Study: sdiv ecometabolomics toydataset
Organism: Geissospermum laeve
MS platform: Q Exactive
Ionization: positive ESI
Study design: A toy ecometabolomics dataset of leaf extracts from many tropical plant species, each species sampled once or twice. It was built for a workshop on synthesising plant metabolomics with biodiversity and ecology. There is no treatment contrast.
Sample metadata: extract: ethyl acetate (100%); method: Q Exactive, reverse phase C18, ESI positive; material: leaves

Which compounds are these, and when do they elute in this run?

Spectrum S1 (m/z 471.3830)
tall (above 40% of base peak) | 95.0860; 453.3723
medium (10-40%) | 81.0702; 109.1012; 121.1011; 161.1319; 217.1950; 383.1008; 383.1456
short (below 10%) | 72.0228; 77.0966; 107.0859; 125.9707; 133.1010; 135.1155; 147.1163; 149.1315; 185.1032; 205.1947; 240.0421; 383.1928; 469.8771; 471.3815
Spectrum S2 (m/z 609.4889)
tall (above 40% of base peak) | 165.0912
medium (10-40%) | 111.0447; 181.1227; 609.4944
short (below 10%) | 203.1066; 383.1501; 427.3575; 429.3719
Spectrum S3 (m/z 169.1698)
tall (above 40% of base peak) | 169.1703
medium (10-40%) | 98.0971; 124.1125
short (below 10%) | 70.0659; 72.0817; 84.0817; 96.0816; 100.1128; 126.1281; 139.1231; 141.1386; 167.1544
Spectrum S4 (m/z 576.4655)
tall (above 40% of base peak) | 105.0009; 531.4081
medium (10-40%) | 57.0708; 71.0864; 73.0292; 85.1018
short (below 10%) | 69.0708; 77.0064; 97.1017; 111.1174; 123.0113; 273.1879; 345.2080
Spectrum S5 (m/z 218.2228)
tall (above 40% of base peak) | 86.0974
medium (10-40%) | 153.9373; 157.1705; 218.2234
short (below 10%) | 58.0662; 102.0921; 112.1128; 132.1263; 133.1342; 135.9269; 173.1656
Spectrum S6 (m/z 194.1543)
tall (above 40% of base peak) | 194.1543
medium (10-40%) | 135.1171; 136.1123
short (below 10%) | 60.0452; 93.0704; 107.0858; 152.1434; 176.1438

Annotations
S1 (471.3830): Ion formula C31H51O3+; adduct and structure open. It comes off at 8.0 min.
Chance of each structure for C31H50O3 [M+H]+: Pisolactone, CC(C)C1CC(C(C)C2CCC3(C)C4=C(CCC23C)C2(C)CCC(O)C(C)(C)C2CC4)OC1=O (0.10); Astrakurkurone, CC1CCC(C)(C(C)C2CCC3(C)C4=C(CCC23C)C2(C)CCC(O)C(C)(C)C2CC4)OC1=O (0.04); none of these (0.86)
Annotated peaks: 81.0702 = C6H9+; 95.0860 = C7H11+; 107.0859 = C8H11+; 109.1012 = C8H13+; 121.1011 = C9H13+; 133.1010 = C10H13+; 147.1163 = C11H15+; 161.1319 = C12H17+; 205.1947 = C15H25+; 217.1950 = C16H25+; 453.3723 = C31H49O2+; 471.3815 = precursor
S2 (609.4889): Ion formula C40H65O4+; adduct and structure open. Confidence 0.92. It comes off at 7.9 min.
Annotated peaks: 111.0447 = C6H7O2+; 165.0912 = C10H13O2+; 181.1227 = C11H17O2+; 203.1066 = C13H15O2+; 427.3575 = C29H47O2+; 429.3719 = C29H49O2+; 609.4944 = precursor
S3 (169.1698): Likely formula C10H20N2 ([M+H]+, ion C10H21N2+). Confidence 0.89. It comes off at 8.5 min.
Annotated peaks: 70.0659 = C4H8N+; 72.0817 = C4H10N+; 84.0817 = C5H10N+; 96.0816 = C6H10N+; 98.0971 = C6H12N+; 100.1128 = C6H14N+; 124.1125 = C8H14N+; 126.1281 = C8H16N+; 139.1231 = C8H15N2+; 141.1386 = C8H17N2+; 169.1703 = precursor
S4 (576.4655): Likely formula C32H62O5S ([M+NH4]+, ion C32H66NO5S+). Class: Carboxylic acids and derivatives. It comes off at 7.6 min.
Chance of each structure for C32H62O5S [M+NH4]+: CCCCCCCCCCCCCCOC(=O)CCS(=O)CCC(=O)OCCCCCCCCCCCC (in silico) (0.20); none of these (0.80)
Annotated peaks: 57.0708 = C4H9+; 69.0708 = C5H9+; 71.0864 = C5H11+; 73.0292 = C3H5O2+; 77.0064 = C2H5OS+; 85.1018 = C6H13+; 97.1017 = C7H13+; 105.0009 = C3H5O2S+; 111.1174 = C8H15+; 123.0113 = C3H7O3S+; 273.1879 = C15H29O2S+; 531.4081 = C30H59O5S+
S5 (218.2228): Likely formula C11H27N3O ([M+H]+, ion C11H28N3O+). Class: Organonitrogen compounds. Confidence 0.91. It comes off at 8.5 min.
Annotated peaks: 58.0662 = C3H8N+; 86.0974 = C5H12N+; 102.0921 = C5H12NO+; 112.1128 = C7H14N+; 133.1342 = C6H17N2O+; 157.1705 = C9H21N2+; 173.1656 = C9H21N2O+; 218.2234 = precursor
S6 (194.1543): Likely formula C12H19NO ([M+H]+, ion C12H20NO+). Confidence 0.85. It comes off at 8.5 min.
Chance of each structure for C12H19NO [M+H]+: N-(1-adamantyl)acetamide, CC(=O)NC12CC3CC(CC(C3)C1)C2 (0.06); N-(4,7,7-trimethyl-3-bicyclo[4.1.0]hept-4-enyl)acetamide, CC(=O)NC1CC2C(C=C1C)C2(C)C (0.04); none of these (0.90)
Annotated peaks: 60.0452 = C2H6NO+; 93.0704 = C7H9+; 107.0858 = C8H11+; 135.1171 = C10H15+; 136.1123 = C9H14N+; 152.1434 = C10H18N+; 176.1438 = C12H18N+; 194.1543 = precursor
